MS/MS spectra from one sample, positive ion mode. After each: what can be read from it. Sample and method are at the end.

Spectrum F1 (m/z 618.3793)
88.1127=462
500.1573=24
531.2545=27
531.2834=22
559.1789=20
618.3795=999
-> No confident match or formula. tR 2.9 min.

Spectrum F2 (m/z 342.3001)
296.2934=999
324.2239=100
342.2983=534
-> Composition C20H40NO3+; not identified further. tR 3.1 min.
Peak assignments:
- 296.2934 C19H38NO+ loss of CH2O2
- 342.2983 C20H40NO3+ precursor

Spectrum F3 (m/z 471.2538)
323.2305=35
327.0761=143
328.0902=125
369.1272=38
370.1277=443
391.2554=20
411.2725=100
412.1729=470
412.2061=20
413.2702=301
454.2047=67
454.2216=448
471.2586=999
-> Not annotated. tR 3.3 min.

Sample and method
Study organism: Homo sapiens
Study: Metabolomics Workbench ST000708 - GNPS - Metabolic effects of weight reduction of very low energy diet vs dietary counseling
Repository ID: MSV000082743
